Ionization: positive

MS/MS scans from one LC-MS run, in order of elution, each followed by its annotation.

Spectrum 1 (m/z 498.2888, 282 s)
126.0220 100 C2H8NO3S+ | 462.2657 79 C26H40NO4S+ (loss of 2 H2O) | 337.2528 70 C24H33O+ (loss of C2H11NO5S) | 109.0285 61 C6H5O2+ | 137.0459 35 | 319.2413 33 C24H31+ (loss of C2H13NO6S) | 399.3251 32 | 209.1323 29 C16H17+ | 107.0858 25 C8H11+ | 93.0699 22 C7H9+ | 59.0497 14 C3H7O+ | 199.1485 13 C15H19+ | 169.0494 12 C8H9O4+ | 95.0857 12 C7H11+ | 213.1637 12 C16H21+ | 227.1795 12 C17H23+ | 159.1175 12 C12H15+ | 131.0856 12 C10H11+ | 121.1016 11 C9H13+ | 447.3422 10 | 119.0854 10 C9H11+ | 79.0545 10 C6H7+ | 147.1169 10 C11H15+ | 81.0700 10 C6H9+ | 145.1004 10 C11H13+ | 105.0700 10 C8H9+ | 127.0392 9 C6H7O3+ | 184.0734 9
Call: Ion formula C26H44NO6S+; adduct and structure open. Class: Steroids and steroid derivatives. Estimated probability 1.00.

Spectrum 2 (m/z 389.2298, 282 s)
389.2326 100 C21H34NaO5+ precursor | 107.0857 4 C8H11+ | 81.0701 4 C6H9+ | 353.2505 4 | 91.0545 4 C7H7+ | 149.0967 3 C10H13O+ | 79.0546 3 C6H7+ | 95.0856 3 C7H11+ | 109.0652 3 C7H9O+ | 131.0857 3 C10H11+ | 147.0806 3 C10H11O+ | 118.0860 3 | 123.0806 3 C8H11O+ | 147.1174 3 C11H15+ | 327.1928 3 C19H28NaO3+ (loss of C2H6O2) | 121.1017 2 C9H13+ | 105.0698 2 C8H9+ | 83.0500 2 C5H7O+ | 335.2392 2 | 97.1016 2 C7H13+ | 262.8623 2 | 312.3447 2 | 129.0555 2 C6H9O3+ | 108.9376 2 | 145.1021 2 C11H13+ | 93.0699 2 C7H9+ | 245.1555 2 | 72.0813 2
Call: Ion C21H34NaO5+, likely [M+Na]+ of C21H34O5; structure open. Estimated probability 0.91.

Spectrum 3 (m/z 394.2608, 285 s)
93.0698 100 C7H9+ | 81.0700 91 C6H9+ | 105.0702 91 C8H9+ | 107.0855 77 C8H11+ | 143.0855 73 C11H11+ | 91.0543 71 C7H7+ | 95.0856 70 C7H11+ | 119.0858 66 C9H11+ | 79.0544 65 C6H7+ | 145.1012 63 C11H13+ | 131.0852 59 C10H11+ | 117.0700 58 C9H9+ | 135.0804 57 C9H11O+ | 133.1012 52 C10H13+ | 126.0913 47 | 147.1170 45 C11H15+ | 67.0546 44 C5H7+ | 121.1012 28 C9H13+ | 129.0696 26 C10H9+ | 69.0703 24 C5H9+ | 109.1013 24 C8H13+ | 147.0803 24 C10H11O+ | 109.0648 23 C7H9O+ | 83.0492 22 C5H7O+ | 173.1323 22 C13H17+ | 181.1013 22 C14H13+ | 95.0494 21 C6H7O+ | 376.2134 21
Call: Ion formula C22H36NO5+; adduct and structure open. Estimated probability 1.00.

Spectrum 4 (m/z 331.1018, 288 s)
109.0285 100 C6H5O2+ | 127.0390 80 C6H7O3+ | 169.0497 18 C8H9O4+ (loss of C6H10O5) | 81.0337 12 C5H5O+ | 97.0285 7 C5H5O2+ | 139.0390 5 C7H7O3+ (loss of C7H12O6)
Call: Ion formula C14H19O9+; adduct and structure open. Estimated probability 1.00.
Chance of each structure for C14H20O10 [M+H-H2O]+: 18% CC(=O)OCC1OC(O)C(OC(C)=O)C(OC(C)=O)C1OC(C)=O; 82% other

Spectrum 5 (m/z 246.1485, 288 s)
246.1480 100 C15H20NO2+ precursor | 228.1382 17 C15H18NO+ (loss of H2O) | 136.0758 17 C8H10NO+ (loss of C7H10O) | 108.0445 13 C6H6NO+ (loss of C9H14O) | 217.1324 11 | 213.1149 10 C14H15NO+• | 204.1016 6 C12H14NO2+ (loss of C3H6) | 218.1539 5 C14H20NO+ (loss of CO) | 88.0755 4 C4H10NO+ (loss of C11H10O) | 218.1174 3 C13H16NO2+ (loss of C2H4) | 106.0863 3 C4H12NO2+ (loss of C11H8) | 228.2319 3 | 187.1479 2 C14H19+ (loss of CHNO2) | 190.1235 2 C12H16NO+ (loss of C3H4O) | 162.0917 2 C10H12NO+ (loss of C5H8O) | 183.0545 2 | 91.0545 2 C7H7+ (loss of C8H13NO2) | 124.0867 1 | 145.1016 1 C11H13+ (loss of C4H7NO2) | 51.9057 1 | 64.9781 1
Call: Ion formula C15H20NO2+; adduct and structure open. Estimated probability 0.95.
Chance of each structure for C15H19NO2 [M+H]+: 10% N-(4-ethoxyphenyl)cyclohex-3-ene-1-carboxamide, CCOc1ccc(NC(=O)C2CC=CCC2)cc1; 3% N-(4-ethoxyphenyl)hept-5-ynamide, CC#CCCCC(=O)Nc1ccc(OCC)cc1; 87% other

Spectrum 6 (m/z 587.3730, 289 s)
516.3146 100 C30H46NO4S+ (loss of H9NO3) | 253.1950 58 C19H25+ | 335.2727 43 C17H39N2O2S+ | 255.2109 32 C19H27+ | 126.0220 26 C2H8NO3S+ | 391.2987 22 | 109.1014 20 C8H13+ | 534.3257 20 C30H48NO5S+ (loss of 2 H2O + NH3) | 145.1017 17 C11H13+ | 262.1104 16 C11H20NO4S+ | 147.1167 15 C11H15+ | 517.3166 15 | 227.1801 14 C17H23+ | 363.3047 13 | 281.2258 12 C21H29+ | 295.2421 12 C22H31+ | 173.1326 12 C13H17+ | 159.1174 12 C12H15+ | 81.0700 11 C6H9+ | 201.1634 10 C15H21+ | 213.1639 10 C16H21+ | 199.1481 10 C15H19+ | 121.1010 10 C9H13+ | 135.1167 10 C10H15+ | 171.1170 9 C13H15+ | 143.0857 9 C11H11+ | 107.0856 8 C8H11+ | 133.1015 8 C10H13+
Call: Ion C30H55N2O7S+, likely [M+NH4]+ of C30H51NO7S; structure open. Estimated probability 0.94.

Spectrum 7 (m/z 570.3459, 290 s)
253.1946 100 C19H25+ | 516.3137 97 C30H46NO4S+ (loss of 3 H2O) | 335.2726 74 | 255.2112 52 C19H27+ | 126.0220 48 C2H8NO3S+ | 109.1014 35 C8H13+ | 391.2998 33 C28H39O+ (loss of C2H13NO6S) | 184.0730 33 C9H12O4+• | 262.1104 32 C11H20NO4S+ | 135.1168 32 C10H15+ | 145.1008 30 C11H13+ | 213.1643 29 C16H21+ | 147.1172 28 C11H15+ | 107.0855 24 C8H11+ | 159.1173 24 C12H15+ | 69.0702 23 C5H9+ | 171.1169 22 C13H15+ | 199.1482 22 C15H19+ | 227.1800 22 C17H23+ | 281.2260 22 C21H29+ | 143.0854 21 C11H11+ | 119.0859 20 C9H11+ | 161.1326 20 C12H17+ | 363.3031 19 C27H39+ | 121.1015 19 C9H13+ | 215.1797 18 C16H23+ | 104.1071 17 C5H14NO+ | 187.1481 10 C14H19+
Call: Precursor ion composition C30H52NO7S+; no structure assigned.

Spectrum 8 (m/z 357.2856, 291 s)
357.2861 100 C18H37N4O3+ precursor | 158.0926 29 C6H12N3O2+ (loss of C12H25NO) | 175.1194 17 C6H15N4O2+ (loss of C12H22O) | 70.0655 16 C4H8N+ | 116.0706 14 C5H10NO2+ | 340.2604 13 C18H34N3O3+ (loss of NH3) | 115.0868 11 C5H11N2O+ | 298.2363 10 | 112.0869 8 C5H10N3+ | 339.1945 8 | 95.0855 7 C7H11+ | 90.9765 7 | 81.0700 5 C6H9+ | 297.2538 5 C17H33N2O2+ (loss of CH4N2O) | 109.1010 5 C8H13+ | 121.1009 4 C9H13+ | 131.0853 2 | 83.0492 2 | 113.0710 2 C5H9N2O+ | 60.0561 2 | 220.9349 2 | 145.1013 2 | 79.0543 2 | 107.0854 2 C8H11+ | 57.0704 2 C4H9+ | 109.0647 2 | 114.1027 2 C5H12N3+ | 130.0976 2 C5H12N3O+
Call: Level 3: C18H36N4O3 | [M+H]+ | Arg-C12:0 or isomer | C(CC)CCCCCCCCC(=O)NC(CCCNC(=N)N)C(=O)O Chain isomers are possible.

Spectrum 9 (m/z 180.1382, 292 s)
180.1384 100 C11H18NO+ precursor | 124.0758 21 C7H10NO+ (loss of C4H8) | 137.0836 13 C8H11NO+• | 123.0918 10 | 56.9653 7 | 97.9914 4 | 116.0021 3 | 138.0916 2 C8H12NO+ (loss of C3H6) | 111.9685 2 | 122.0836 1 | 129.9789 1 | 140.0682 1 | 110.0601 1 C6H8NO+ (loss of C5H10)
Call: Ion formula C11H18NO+; adduct and structure open. Estimated probability 1.00.

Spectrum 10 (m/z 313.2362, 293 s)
277.2156 100 C18H29O2+ (loss of 2 H2O) | 295.2259 99 C18H31O3+ (loss of H2O) | 81.0702 79 C6H9+ | 141.1276 75 C9H17O+ (loss of C9H16O3) | 109.1011 59 C8H13+ | 67.0546 58 C5H7+ | 71.0859 58 C5H11+ | 93.0699 53 C7H9+ | 95.0856 53 C7H11+ | 121.1012 47 C9H13+ (loss of C9H20O4) | 135.1167 43 C10H15+ (loss of C8H18O4) | 107.0855 42 C8H11+ | 169.1226 41 C10H17O2+ (loss of C8H16O2) | 79.0544 31 C6H7+ | 99.0805 31 C6H11O+ | 147.1167 29 C11H15+ (loss of C7H18O4) | 55.0547 27 C4H7+ | 149.1326 27 C11H17+ (loss of C7H16O4) | 97.1013 26 C7H13+ | 151.1116 17 C10H15O+ (loss of C8H18O3) | 133.1013 17 C10H13+ (loss of C8H20O4) | 145.1012 16 C11H13+ (loss of C7H20O4) | 105.0699 16 C8H9+ | 91.0544 15 C7H7+ | 83.0857 15 C6H11+ | 173.1175 15 | 119.0855 15 C9H11+ (loss of C9H22O4) | 69.0703 14 C5H9+
Call: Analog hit: FA 18:3;O | [M+H]+ | delta +18.0106 | +H2O. Ion formula C18H33O4+. Suggests water added: a hydrated form, or a less dehydrated ion of the same compound. The formula is firmer than the structure.

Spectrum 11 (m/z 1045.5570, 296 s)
423.3623 100 C30H47O+ | 85.0285 43 C4H5O2+ | 141.0183 33 C6H5O4+ | 405.3518 24 C30H45+ | 203.1796 21 C15H23+ | 95.0856 20 C7H11+ | 129.0546 20 C6H9O3+ | 109.1013 19 C8H13+ | 177.1639 19 C13H21+ | 217.1952 18 C16H25+ | 71.0494 18 C4H7O+ | 201.1638 16 C15H21+ | 189.1638 15 C14H21+ | 161.1328 12 C12H17+ | 424.3656 12 | 175.1484 11 C13H19+ | 135.1168 11 C10H15+ | 149.1324 11 C11H17+ | 121.1012 10 C9H13+ | 191.1794 10 C14H23+ | 107.0856 9 C8H11+ | 187.1482 9 C14H19+ | 229.1949 9 C17H25+ | 163.1481 9 C12H19+ | 133.1012 9 C10H13+ | 147.1169 9 C11H15+ | 163.0601 9 C6H11O5+ | 215.1798 8 C16H23+
Call: Ion formula C52H85O21+; adduct and structure open. Estimated probability 1.00.

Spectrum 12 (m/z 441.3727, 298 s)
95.0856 100 C7H11+ | 109.1012 61 C8H13+ | 107.0856 47 C8H11+ | 184.0733 46 | 163.1484 43 C12H19+ | 121.1012 41 C9H13+ | 203.1796 39 C15H23+ | 161.1324 39 C12H17+ | 135.1169 38 C10H15+ | 149.1326 36 C11H17+ | 133.1011 33 C10H13+ | 177.1638 32 C13H21+ | 423.3629 30 C30H47O+ (loss of H2O) | 111.0805 29 C7H11O+ | 119.0854 29 C9H11+ | 175.1482 29 C13H19+ | 81.0700 27 C6H9+ | 201.1635 24 C15H21+ | 229.1947 24 C17H25+ | 215.1799 23 C16H23+ | 189.1639 23 C14H21+ | 123.1170 23 C9H15+ | 147.1167 22 C11H15+ | 93.0699 22 C7H9+ | 441.3717 18 C30H49O2+ precursor | 105.0699 18 C8H9+ | 217.1954 18 C16H25+ | 177.0550 17
Call: [M+H]+ of Soyaspongenol C (C30H48O2); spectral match. CC12C=CC(C)(C)CC1C1=CCC3C4(C)CCC(O)C(C)(CO)C4CCC3(C)C1(C)CC2 Isomers are not excluded.
